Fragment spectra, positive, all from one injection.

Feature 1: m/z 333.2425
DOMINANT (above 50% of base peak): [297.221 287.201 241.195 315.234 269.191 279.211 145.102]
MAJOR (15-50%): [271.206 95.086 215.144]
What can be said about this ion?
The ion is C21H33O3+. Estimated probability 1.00. Retention time: 11.6 min.
Peak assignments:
95.086 C7H11+
145.102 C11H13+
215.144 C15H19O+
241.195 C18H25+
269.191 C19H25O+
271.206 C19H27O+
279.211 C21H27+
287.201 C19H27O2+
297.221 C21H29O+
315.234 C21H31O2+
Structure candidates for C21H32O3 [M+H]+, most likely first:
Alfaxalone, CC(=O)C1CCC2C3CCC4CC(O)CCC4(C)C3C(=O)CC12C: 8%
12-hydroxypregnane-3,20-dione, CC(=O)C1CCC2C3CCC4CC(=O)CCC4(C)C3CC(O)C12C: 3%
none of these: 89%

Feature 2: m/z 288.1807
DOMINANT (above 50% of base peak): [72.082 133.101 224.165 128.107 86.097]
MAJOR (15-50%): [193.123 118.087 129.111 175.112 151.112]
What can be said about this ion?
C14H26NO5+; most likely C14H25NO5 as [M+H]+. No structure assigned. Likely class: Carboxylic acids and derivatives. Estimated probability 0.96. Retention time: 11.6 min.
Peak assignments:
72.082 C4H10N+
86.097 C5H12N+
118.087 C5H12NO2+
128.107 C7H14NO+
133.101 C10H13+
151.112 C10H15O+
175.112 C12H15O+
193.123 C12H17O2+
224.165 C13H22NO2+
Structure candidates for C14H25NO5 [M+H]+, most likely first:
CC(C)C(NC(=O)CCCCCCCC(=O)O)C(=O)O (in silico): 12%
none of these: 88%

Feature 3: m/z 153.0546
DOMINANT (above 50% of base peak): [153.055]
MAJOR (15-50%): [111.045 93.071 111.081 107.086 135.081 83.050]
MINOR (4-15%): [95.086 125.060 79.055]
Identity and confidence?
The ion is C8H9O3+. Estimated probability 1.00. Retention time: 11.6 min.
Peak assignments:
79.055 C6H7+
83.050 C5H7O+
111.045 C6H7O2+
125.060 C7H9O2+
153.055 precursor

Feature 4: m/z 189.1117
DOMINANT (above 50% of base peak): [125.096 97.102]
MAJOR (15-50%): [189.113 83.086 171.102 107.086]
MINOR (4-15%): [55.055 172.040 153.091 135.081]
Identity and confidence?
Neutral formula C9H16O4 ([M+H]+); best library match Azelaic acid, SMILES C(CCCCC(=O)O)CCC(=O)O. Retention time: 11.6 min.
Peak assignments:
55.055 C4H7+
83.086 C6H11+
97.102 C7H13+
107.086 C8H11+
125.096 C8H13O+
135.081 C9H11O+
153.091 C9H13O2+
171.102 C9H15O3+
189.113 precursor

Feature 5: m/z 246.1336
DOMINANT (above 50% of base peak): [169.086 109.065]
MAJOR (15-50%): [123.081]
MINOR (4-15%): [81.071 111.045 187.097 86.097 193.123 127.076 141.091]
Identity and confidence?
C11H20NO5+; most likely C11H16O5 as [M+NH4]+. No structure assigned. Estimated probability 0.97. Retention time: 11.6 min.
Peak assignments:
81.071 C6H9+
109.065 C7H9O+
111.045 C6H7O2+
123.081 C8H11O+
127.076 C7H11O2+
141.091 C8H13O2+
169.086 C9H13O3+
187.097 C9H15O4+

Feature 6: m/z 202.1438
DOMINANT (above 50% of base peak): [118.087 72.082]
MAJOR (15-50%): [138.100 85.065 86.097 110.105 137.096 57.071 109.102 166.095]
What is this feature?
C10H20NO3+; most likely C10H19NO3 as [M+H]+. No structure assigned. Likely class: Carboxylic acids and derivatives. Estimated probability 0.98. Retention time: 11.6 min.
Peak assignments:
57.071 C4H9+
72.082 C4H10N+
85.065 C5H9O+
86.097 C5H12N+
109.102 C8H13+
118.087 C5H12NO2+
137.096 C9H13O+

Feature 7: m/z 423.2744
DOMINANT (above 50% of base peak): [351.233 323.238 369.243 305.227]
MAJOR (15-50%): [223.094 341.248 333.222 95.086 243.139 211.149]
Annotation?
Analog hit: 3a-7,12-diketo-cholanic-acid | CC(CCC(=O)O)C1CCC2C3C(=O)CC4CC(O)CCC4(C)C3CC(=O)C12C | [M+H]+ | delta +18.0106 | +H2O. That gives C24H39O6+. Probably water added: a hydrated form, or a less dehydrated ion of the same compound; the site is not known. Treat the relationship as a lead only. Retention time: 11.6 min.
Peak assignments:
95.086 C7H11+
211.149 C16H19+
305.227 C23H29+
323.238 C23H31O+
333.222 C24H29O+
341.248 C23H33O2+
351.233 C24H31O2+
369.243 C24H33O3+

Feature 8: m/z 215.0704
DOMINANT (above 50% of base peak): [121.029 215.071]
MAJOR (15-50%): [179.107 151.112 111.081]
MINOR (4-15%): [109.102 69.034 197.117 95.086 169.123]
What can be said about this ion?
C13H11O3+; most likely C13H10O3 as [M+H]+. No structure assigned. Estimated probability 0.94. Retention time: 11.7 min.
Peak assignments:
69.034 C4H5O+
121.029 C7H5O2+
215.071 precursor
Structure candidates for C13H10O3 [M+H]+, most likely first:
4,4'-Dihydroxybenzophenone, O=C(c1ccc(O)cc1)c1ccc(O)cc1: 28%
2,4'-Dihydroxybenzophenone, O=C(c1ccc(O)cc1)c1ccccc1O: 4%
none of these: 68%

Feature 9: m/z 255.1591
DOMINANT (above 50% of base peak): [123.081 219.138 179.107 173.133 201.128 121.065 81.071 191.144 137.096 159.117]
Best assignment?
C14H23O4+; most likely C14H22O4 as [M+H]+. No structure assigned. Estimated probability 0.97. Retention time: 11.6 min.
Peak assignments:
81.071 C6H9+
121.065 C8H9O+
123.081 C8H11O+
137.096 C9H13O+
159.117 C12H15+
173.133 C13H17+
179.107 C11H15O2+
191.144 C13H19O+
201.128 C14H17O+
219.138 C14H19O2+

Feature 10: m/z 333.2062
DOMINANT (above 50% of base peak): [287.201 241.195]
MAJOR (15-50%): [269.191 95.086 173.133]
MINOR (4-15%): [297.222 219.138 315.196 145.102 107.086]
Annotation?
The ion is C20H29O4+. Estimated probability 1.00. Retention time: 11.7 min.
Peak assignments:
95.086 C7H11+
107.086 C8H11+
145.102 C11H13+
173.133 C13H17+
219.138 C14H19O2+
241.195 C18H25+
269.191 C19H25O+
287.201 C19H27O2+
315.196 C20H27O3+

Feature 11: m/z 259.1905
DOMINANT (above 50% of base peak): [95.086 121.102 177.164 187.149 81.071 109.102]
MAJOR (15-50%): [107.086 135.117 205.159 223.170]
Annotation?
C14H27O4+; most likely C14H26O4 as [M+H]+. No structure assigned. Estimated probability 0.89. Retention time: 11.7 min.
Peak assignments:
81.071 C6H9+
95.086 C7H11+
107.086 C8H11+
109.102 C8H13+
121.102 C9H13+
135.117 C10H15+
177.164 C13H21+
187.149 C14H19+
205.159 C14H21O+
223.170 C14H23O2+

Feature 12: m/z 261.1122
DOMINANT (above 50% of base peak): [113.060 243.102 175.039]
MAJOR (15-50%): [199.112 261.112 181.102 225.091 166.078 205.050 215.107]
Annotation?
The ion is C15H17O4+. Estimated probability 1.00. Retention time: 11.7 min.
Peak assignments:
113.060 C6H9O2+
166.078 C13H10+•
175.039 C10H7O3+
181.102 C14H13+
199.112 C14H15O+
205.050 C11H9O4+
215.107 C14H15O2+
225.091 C15H13O2+
243.102 C15H15O3+
261.112 precursor

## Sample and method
Organism or sample type: Mus musculus
Mass spectrometer: Q-Exactive
Study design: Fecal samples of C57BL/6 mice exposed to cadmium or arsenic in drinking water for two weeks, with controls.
Sample metadata: strain: C57BL/6; method: nanoLC Q-Exactive positive DDA; time: 2 weeks exposure; material: feces; medium: drinking water
Title: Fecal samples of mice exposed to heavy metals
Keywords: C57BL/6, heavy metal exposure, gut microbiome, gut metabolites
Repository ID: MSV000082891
